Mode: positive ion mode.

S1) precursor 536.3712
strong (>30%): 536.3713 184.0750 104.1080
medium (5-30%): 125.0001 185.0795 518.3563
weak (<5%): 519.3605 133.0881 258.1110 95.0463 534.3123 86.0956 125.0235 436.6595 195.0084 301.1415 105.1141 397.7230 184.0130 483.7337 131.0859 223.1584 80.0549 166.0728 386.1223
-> Lipid: LPC 19:1 (C27H54NO7P, [M+H]+). RT 8.9 min.
Peak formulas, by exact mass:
- 104.1080 = C5H14NO+
- 125.0001 = C2H6O4P+
- 184.0750 = C5H15NO4P+
- 258.1110 = C8H21NO6P+
- 536.3713 = C27H55NO7P+ precursor

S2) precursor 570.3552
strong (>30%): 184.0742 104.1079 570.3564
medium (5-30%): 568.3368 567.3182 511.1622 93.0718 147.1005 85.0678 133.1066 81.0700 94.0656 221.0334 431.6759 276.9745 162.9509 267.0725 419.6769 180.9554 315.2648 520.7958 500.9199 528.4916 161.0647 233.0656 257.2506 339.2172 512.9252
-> [M+H]+ of LPC 22:5, C30H52NO7P (rule-based lipid annotation). RT 8.5 min.
Peak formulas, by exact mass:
- 81.0700 = C6H9+
- 94.0656 = C6H8N+
- 104.1079 = C5H14NO+
- 184.0742 = C5H15NO4P+
- 570.3564 = C30H53NO7P+ precursor

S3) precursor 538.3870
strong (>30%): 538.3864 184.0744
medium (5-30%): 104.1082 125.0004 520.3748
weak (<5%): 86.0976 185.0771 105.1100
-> lysophosphatidylcholine; LPC 19:0; C27H56NO7P; [M+H]+. The spectrum gives chain length, not branching or attachment site. RT 9.6 min.
Peak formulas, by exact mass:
- 86.0976 = C5H12N+
- 104.1082 = C5H14NO+
- 125.0004 = C2H6O4P+
- 184.0744 = C5H15NO4P+
- 538.3864 = C27H57NO7P+ precursor

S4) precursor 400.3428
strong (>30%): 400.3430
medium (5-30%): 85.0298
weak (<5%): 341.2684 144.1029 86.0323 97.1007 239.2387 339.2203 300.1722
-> [M+H]+ of CAR 16:0, C23H45NO4 (rule-based lipid annotation). The spectrum gives chain length, not branching or attachment site. RT 8.9 min.
Peak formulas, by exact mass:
- 85.0298 = C4H5O2+
- 144.1029 = C7H14NO2+
- 239.2387 = C16H31O+
- 400.3430 = C23H46NO4+ precursor

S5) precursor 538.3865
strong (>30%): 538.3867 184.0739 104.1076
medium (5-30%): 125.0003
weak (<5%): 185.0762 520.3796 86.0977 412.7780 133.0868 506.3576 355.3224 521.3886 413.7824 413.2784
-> LPC 19:0, C27H56NO7P, [M+H]+; lysophosphatidylcholine by its class-specific fragments. RT 9.6 min.
Peak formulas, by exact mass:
- 86.0977 = C5H12N+
- 104.1076 = C5H14NO+
- 125.0003 = C2H6O4P+
- 184.0739 = C5H15NO4P+
- 355.3224 = C22H43O3+
- 520.3796 = C27H55NO6P+ (H2O lost)
- 538.3867 = C27H57NO7P+ precursor

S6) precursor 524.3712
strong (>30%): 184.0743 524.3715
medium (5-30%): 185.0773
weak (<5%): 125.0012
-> Composition C26H55NO7P+; not identified further. RT 9.0 min.
Peak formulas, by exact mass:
- 125.0012 = C2H6O4P+
- 184.0743 = C5H15NO4P+
- 524.3715 = C26H55NO7P+ precursor

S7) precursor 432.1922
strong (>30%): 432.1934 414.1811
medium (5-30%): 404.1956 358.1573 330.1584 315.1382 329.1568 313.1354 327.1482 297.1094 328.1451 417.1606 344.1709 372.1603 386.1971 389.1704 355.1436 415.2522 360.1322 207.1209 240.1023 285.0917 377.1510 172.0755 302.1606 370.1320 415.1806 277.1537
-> No annotation. RT 8.4 min.

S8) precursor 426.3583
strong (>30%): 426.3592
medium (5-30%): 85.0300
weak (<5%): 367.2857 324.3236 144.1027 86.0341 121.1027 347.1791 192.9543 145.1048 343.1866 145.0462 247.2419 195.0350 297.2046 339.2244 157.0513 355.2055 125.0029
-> acylcarnitine; CAR 18:1; C25H47NO4; [M+H]+. RT 9.1 min.
Peak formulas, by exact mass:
- 121.1027 = C9H13+
- 144.1027 = C7H14NO2+
- 367.2857 = C22H39O4+ (C3H9N lost)
- 426.3592 = C25H48NO4+ precursor

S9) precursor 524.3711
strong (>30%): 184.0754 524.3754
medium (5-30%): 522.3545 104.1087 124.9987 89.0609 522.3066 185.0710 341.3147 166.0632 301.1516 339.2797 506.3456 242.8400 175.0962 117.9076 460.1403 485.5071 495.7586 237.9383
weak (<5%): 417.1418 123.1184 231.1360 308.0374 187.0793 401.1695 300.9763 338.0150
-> LPC 18:0, C26H54NO7P, [M+H]+; lysophosphatidylcholine by its class-specific fragments. Branching and the place of the chain on the backbone are not determined. RT 8.9 min.
Peak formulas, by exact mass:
- 123.1184 = C9H15+
- 166.0632 = C5H13NO3P+
- 184.0754 = C5H15NO4P+
- 524.3754 = C26H55NO7P+ precursor

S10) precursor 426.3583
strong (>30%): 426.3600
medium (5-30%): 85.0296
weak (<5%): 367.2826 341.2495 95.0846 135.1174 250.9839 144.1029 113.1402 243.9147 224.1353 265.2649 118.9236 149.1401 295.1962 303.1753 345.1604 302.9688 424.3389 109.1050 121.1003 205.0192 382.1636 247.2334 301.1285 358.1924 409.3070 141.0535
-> Composition C25H48NO4+; not identified further. RT 9.0 min.
Peak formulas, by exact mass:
- 85.0296 = C4H5O2+
- 135.1174 = C10H15+
- 144.1029 = C7H14NO2+
- 426.3600 = C25H48NO4+ precursor

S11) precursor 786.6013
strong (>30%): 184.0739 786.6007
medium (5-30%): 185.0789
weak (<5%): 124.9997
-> phosphatidylcholine; PC 36:2; C44H84NO8P; [M+H]+. Only the total of carbons and double bonds is known. RT 8.8 min.
Peak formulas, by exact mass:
- 184.0739 = C5H15NO4P+
- 786.6007 = C44H85NO8P+ precursor

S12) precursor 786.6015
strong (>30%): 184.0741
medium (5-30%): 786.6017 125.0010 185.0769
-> Level 3: PC 36:2 | C44H84NO8P | [M+H]+. RT 8.8 min.
Peak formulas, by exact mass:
- 125.0010 = C2H6O4P+
- 184.0741 = C5H15NO4P+
- 786.6017 = C44H85NO8P+ precursor

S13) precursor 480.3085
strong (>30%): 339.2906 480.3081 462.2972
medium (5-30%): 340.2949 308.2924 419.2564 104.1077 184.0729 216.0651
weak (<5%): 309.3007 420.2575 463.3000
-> Level 4: C23H47NO7P+. RT 8.5 min.
Peak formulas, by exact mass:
- 104.1077 = C5H14NO+
- 216.0651 = C5H15NO6P+
- 339.2906 = C21H39O3+
- 480.3081 = C23H47NO7P+ precursor

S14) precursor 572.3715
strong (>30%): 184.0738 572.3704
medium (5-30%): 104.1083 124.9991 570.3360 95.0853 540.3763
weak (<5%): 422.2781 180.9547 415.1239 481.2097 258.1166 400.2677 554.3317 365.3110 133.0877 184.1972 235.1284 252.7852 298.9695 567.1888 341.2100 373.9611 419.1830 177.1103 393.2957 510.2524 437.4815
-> LPC 22:4, C30H54NO7P, [M+H]+; lysophosphatidylcholine by its class-specific fragments. RT 8.7 min.
Peak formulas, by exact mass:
- 95.0853 = C7H11+
- 104.1083 = C5H14NO+
- 180.9547 = C3H2O7P+
- 184.0738 = C5H15NO4P+
- 341.2100 = C15H34O6P+
- 572.3704 = C30H55NO7P+ precursor

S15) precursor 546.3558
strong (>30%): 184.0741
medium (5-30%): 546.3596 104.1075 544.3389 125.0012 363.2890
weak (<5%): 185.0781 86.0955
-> [M+H]+ of LPC 20:3, C28H52NO7P (rule-based lipid annotation). RT 8.3 min.
Peak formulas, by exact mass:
- 104.1075 = C5H14NO+
- 125.0012 = C2H6O4P+
- 184.0741 = C5H15NO4P+
- 546.3596 = C28H53NO7P+ precursor

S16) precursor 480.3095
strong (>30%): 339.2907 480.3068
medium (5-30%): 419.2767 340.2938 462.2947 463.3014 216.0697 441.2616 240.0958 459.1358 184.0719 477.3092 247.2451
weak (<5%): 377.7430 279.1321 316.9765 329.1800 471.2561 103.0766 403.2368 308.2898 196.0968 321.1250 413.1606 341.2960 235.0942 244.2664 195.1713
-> Composition C23H47NO7P+; not identified further. RT 8.5 min.
Peak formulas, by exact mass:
- 103.0766 = C5H11O2+
- 339.2907 = C21H39O3+
- 480.3068 = C23H47NO7P+ precursor

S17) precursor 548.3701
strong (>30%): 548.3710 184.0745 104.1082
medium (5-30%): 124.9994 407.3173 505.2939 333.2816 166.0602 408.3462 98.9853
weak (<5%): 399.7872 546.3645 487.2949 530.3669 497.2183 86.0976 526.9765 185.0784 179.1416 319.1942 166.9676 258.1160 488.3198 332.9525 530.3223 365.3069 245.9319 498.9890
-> Fragments are those of a lysophosphatidylcholine. Mass fits LPC 20:2, C28H54NO7P, as [M+H]+. RT 8.8 min.
Peak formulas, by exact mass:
- 86.0976 = C5H12N+
- 98.9853 = H4O4P+
- 104.1082 = C5H14NO+
- 184.0745 = C5H15NO4P+
- 333.2816 = C22H37O2+
- 407.3173 = C25H43O4+

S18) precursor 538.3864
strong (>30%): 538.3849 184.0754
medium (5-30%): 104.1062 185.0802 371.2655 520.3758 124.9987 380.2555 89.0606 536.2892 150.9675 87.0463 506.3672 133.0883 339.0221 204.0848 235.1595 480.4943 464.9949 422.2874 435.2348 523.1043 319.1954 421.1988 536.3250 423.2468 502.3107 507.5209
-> [M+H]+ of LPC 19:0, C27H56NO7P (rule-based lipid annotation). The spectrum gives chain length, not branching or attachment site. RT 9.5 min.
Peak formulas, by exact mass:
- 184.0754 = C5H15NO4P+
- 538.3849 = C27H57NO7P+ precursor

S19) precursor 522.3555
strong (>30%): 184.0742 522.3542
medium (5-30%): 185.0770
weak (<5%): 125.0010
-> Composition C26H53NO7P+; not identified further. RT 8.5 min.
Peak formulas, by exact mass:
- 125.0010 = C2H6O4P+
- 184.0742 = C5H15NO4P+
- 522.3542 = C26H53NO7P+ precursor

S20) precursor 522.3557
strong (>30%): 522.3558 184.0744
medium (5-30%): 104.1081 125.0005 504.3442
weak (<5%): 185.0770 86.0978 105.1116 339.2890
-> Fragments are those of a lysophosphatidylcholine. Mass fits LPC 18:1, C26H52NO7P, as [M+H]+. RT 8.6 min.
Peak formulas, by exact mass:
- 86.0978 = C5H12N+
- 104.1081 = C5H14NO+
- 125.0005 = C2H6O4P+
- 184.0744 = C5H15NO4P+
- 522.3558 = C26H53NO7P+ precursor

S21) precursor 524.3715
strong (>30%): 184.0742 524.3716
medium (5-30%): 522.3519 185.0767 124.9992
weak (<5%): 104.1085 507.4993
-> LPC 18:0, C26H54NO7P, [M+H]+; lysophosphatidylcholine by its class-specific fragments. The spectrum gives chain length, not branching or attachment site. RT 9.0 min.
Peak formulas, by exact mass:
- 104.1085 = C5H14NO+
- 184.0742 = C5H15NO4P+
- 524.3716 = C26H55NO7P+ precursor

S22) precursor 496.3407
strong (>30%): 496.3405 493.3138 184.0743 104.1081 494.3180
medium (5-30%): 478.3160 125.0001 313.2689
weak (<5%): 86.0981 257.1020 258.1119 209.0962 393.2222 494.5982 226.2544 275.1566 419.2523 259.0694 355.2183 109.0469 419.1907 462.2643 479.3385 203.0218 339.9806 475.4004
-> [M+H]+ of LPC 16:0, C24H50NO7P (rule-based lipid annotation). The spectrum gives chain length, not branching or attachment site. RT 8.7 min.
Peak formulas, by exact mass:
- 104.1081 = C5H14NO+
- 125.0001 = C2H6O4P+
- 184.0743 = C5H15NO4P+
- 258.1119 = C8H21NO6P+
- 496.3405 = C24H51NO7P+ precursor

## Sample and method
Organism or sample type: Mus musculus
Acquired on: maXis 4G
Setting: specific-pathogen-free
Dose: undiluted
Extract: methanol
Material: portal vein blood plasma
Title: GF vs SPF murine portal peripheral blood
